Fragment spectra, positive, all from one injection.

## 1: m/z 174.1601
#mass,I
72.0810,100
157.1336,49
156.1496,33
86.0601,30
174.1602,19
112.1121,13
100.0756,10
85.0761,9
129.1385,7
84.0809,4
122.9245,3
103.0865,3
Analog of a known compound (CCCC(=O)NCCCCNCCCN); mass difference -42.0470, -C3H6. So [M+H]+ of C8H19N3O. Treat the relationship as a lead only. Retention time: 1.0 min.
Fragment ions: 174.1602: C8H20N3O+ (precursor); 157.1336: C8H17N2O+; 129.1385: C7H17N2+; 112.1121: C7H14N+; 103.0865: C4H11N2O+; 100.0756: C5H10NO+; 86.0601: C4H8NO+; 84.0809: C5H10N+; 72.0810: C4H10N+

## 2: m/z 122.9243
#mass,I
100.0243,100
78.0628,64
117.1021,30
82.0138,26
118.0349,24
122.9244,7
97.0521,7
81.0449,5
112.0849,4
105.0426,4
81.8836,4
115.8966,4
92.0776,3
No confident match or formula. Retention time: 1.0 min.

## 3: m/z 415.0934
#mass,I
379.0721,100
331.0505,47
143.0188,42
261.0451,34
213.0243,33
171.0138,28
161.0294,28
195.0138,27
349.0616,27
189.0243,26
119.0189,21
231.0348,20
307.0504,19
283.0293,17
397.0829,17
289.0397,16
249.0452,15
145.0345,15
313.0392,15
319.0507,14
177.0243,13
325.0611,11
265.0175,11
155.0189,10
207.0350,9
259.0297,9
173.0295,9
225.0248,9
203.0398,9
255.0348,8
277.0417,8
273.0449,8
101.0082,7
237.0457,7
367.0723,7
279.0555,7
Formula C18H17F3N2O4S ([M+H]+), rings plus double bonds: 10. No structure assigned. Retention time: 1.5 min.
Fragment ions: 397.0829: C18H16F3N2O3S+; 379.0721: C18H14F3N2O2S+; 367.0723: C17H14F3N2O2S+; 349.0616: C17H12F3N2OS+; 331.0505: C17H10F3N2S+; 319.0507: C16H10F3N2S+; 313.0392: C14H10F3NO2S+•; 307.0504: C15H10F3N2S+; 289.0397: C14H11NO4S+•; 283.0293: C15H9NO3S+•; 279.0555: C16H8FN2O2+; 277.0417: C13H7F2N2O3+

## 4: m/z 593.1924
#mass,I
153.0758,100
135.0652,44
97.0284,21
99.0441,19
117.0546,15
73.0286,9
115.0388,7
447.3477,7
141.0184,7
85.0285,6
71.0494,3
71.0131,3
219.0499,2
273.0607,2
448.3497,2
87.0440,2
Likely formula C21H36O19 ([M+H]+, ion C21H37O19+). Another ion of the same compound would help confirm this. (p = 0.84). Retention time: 1.9 min.
Fragment ions: 153.0758: C5H13O5+; 141.0184: C6H5O4+; 135.0652: C5H11O4+; 117.0546: C5H9O3+; 115.0388: C5H7O3+; 99.0441: C5H7O2+; 97.0284: C5H5O2+; 85.0285: C4H5O2+; 73.0286: C3H5O2+

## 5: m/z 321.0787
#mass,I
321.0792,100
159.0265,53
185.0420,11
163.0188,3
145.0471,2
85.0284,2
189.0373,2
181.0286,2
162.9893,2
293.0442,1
Likely formula C10H18O10 ([M+Na]+, ion C10H18NaO10+). (p = 0.93). Retention time: 2.0 min.
Fragment ions: 321.0792: C10H18NaO10+ (precursor); 189.0373: C5H10NaO6+; 185.0420: C6H10NaO5+; 159.0265: C4H8NaO5+; 145.0471: C4H10NaO4+; 85.0284: C4H5O2+

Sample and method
Species: Solanum lycopersicum
Mass spectrometer: Q Exactive
Sample metadata: time: 2 days post planting; extract: methanol-water (1:1); material: Seedling; method: Scherzo column, positive ESI, Q Exactive
Data set: Tomato Endophyte Positive Mode
Repository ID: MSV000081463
